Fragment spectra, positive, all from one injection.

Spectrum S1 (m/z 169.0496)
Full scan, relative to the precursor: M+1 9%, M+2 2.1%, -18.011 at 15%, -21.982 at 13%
strong (>30%): 109.029 [C6H5O2+ (loss of C2H4O2)] 141.054 [C7H9O3+ (loss of CO)] 169.050 [C8H9O4+ (precursor)]
medium (5-30%): 67.055 [C5H7+] 81.034 [C5H5O+ (loss of C3H4O3)] 81.070 [C6H9+ (loss of C2O4)] 109.101 111.008 [C5H3O3+ (loss of C3H6O)] 126.031 [C6H6O3+•] 151.112
weak (<5%): 83.049 95.049 [C6H7O+ (loss of C2H2O3)] 95.086 107.086 111.044 [C6H7O2+ (loss of C2H2O2)] 123.044 123.081 123.117 154.026 154.078
Assignment: Ion C8H9O4+, likely [M+H]+ of C8H8O4; structure open. Eluted at 0.1 min. CE 40.
Ranked candidates for C8H8O4 [M+H]+: 0.30 2,6-Dimethoxyquinone, COC1=CC(=O)C=C(OC)C1=O | 0.17 2,5-Dimethoxy-1,4-benzoquinone, COC1=CC(=O)C(OC)=CC1=O | 0.09 4,5-dimethoxycyclohexa-3,5-diene-1,2-dione, COC1=CC(=O)C(=O)C=C1OC | 0.05 3,5-dimethoxycyclohexa-3,5-diene-1,2-dione, COC1=CC(=O)C(=O)C(OC)=C1 | 0.39 other

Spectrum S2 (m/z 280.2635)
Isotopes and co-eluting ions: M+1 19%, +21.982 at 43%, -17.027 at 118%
strong (>30%): 81.071 [C6H9+] 149.024 263.237 [C18H31O+ (loss of NH3)] 266.999 280.263 [C18H34NO+ (precursor)]
medium (5-30%): 52.958 55.055 [C4H7+] 67.055 [C5H7+] 69.071 [C5H9+] 73.047 83.087 [C6H11+] 95.086 [C7H11+] 107.086 [C8H11+] 109.102 [C8H13+] 245.228 [C18H29+ (loss of H2O + NH3)]
Assignment: Ion formula C18H34NO+; adduct and structure open. Eluted at 0.1 min. CE 40.

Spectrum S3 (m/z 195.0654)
strong (>30%): 79.054 [C6H7+] 81.034 [C5H5O+] 93.070 [C7H9+] 107.049 [C7H7O+ (loss of C3H4O3)] 135.044 [C8H7O2+ (loss of C2H4O2)] 154.063 [C8H10O3+•] 163.039 [C9H7O3+ (loss of CH4O)] 165.069 167.085 177.055 [C10H9O3+ (loss of H2O)] 195.064 [C10H11O4+ (precursor)]
medium (5-30%): 65.042 109.028 [C6H5O2+ (loss of C4H6O2)] 121.065 [C8H9O+ (loss of C2H2O3)] 167.071 [C9H11O3+ (loss of CO)]
Assignment: Ion formula C10H11O4+; adduct and structure open. Eluted at 0.1 min. CE 40.
Ranked candidates for C10H10O4 [M+H]+: 0.35 Methyl 2,5-dihydroxycinnamate, COC(=O)C=Cc1cc(O)ccc1O | 0.65 other

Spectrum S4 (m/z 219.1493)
strong (>30%): 72.081 [C4H10N+] 148.076 [C9H10NO+ (loss of C4H9N)] 160.075 219.150 [C13H19N2O+ (precursor)]
medium (5-30%): 50.918 84.081 [C5H10N+] 93.070 [C7H9+] 121.102 [C9H13+ (loss of C4H6N2O)] 140.992 162.092 [C10H12NO+ (loss of C3H7N)] 176.071 191.118 [C11H15N2O+ (loss of C2H4)] 203.144
Assignment: Ion C13H19N2O+, likely [M+H]+ of C13H18N2O; structure open. Eluted at 0.1 min. CE 40.
Ranked candidates for C13H18N2O [M+H]+: 0.10 CCN1CC2CC(C1)c1cccc(=O)n1C2 | 0.90 other

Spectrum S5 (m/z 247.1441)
strong (>30%): 100.076 [C5H10NO+] 121.101 [C9H13+] 247.145 [C14H19N2O2+ (precursor)]
medium (5-30%): 62.061 [C2H8NO+]
Assignment: Ion formula C14H19N2O2+; adduct and structure open. Eluted at 0.2 min. CE 40.

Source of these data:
Organism: Triticum aestivum
MS platform: Thermo Q Exactive HF-X Orbitrap
Sample: method: positive polarity, C18; strain: Zhengmai 7698; extract: 80% methanol; material: grain; cultivar: ZM7698; chromatography: Reversed phase; Thermo Hypersil GOLD C18 (100 x 2.1mm, 1.9um)
Data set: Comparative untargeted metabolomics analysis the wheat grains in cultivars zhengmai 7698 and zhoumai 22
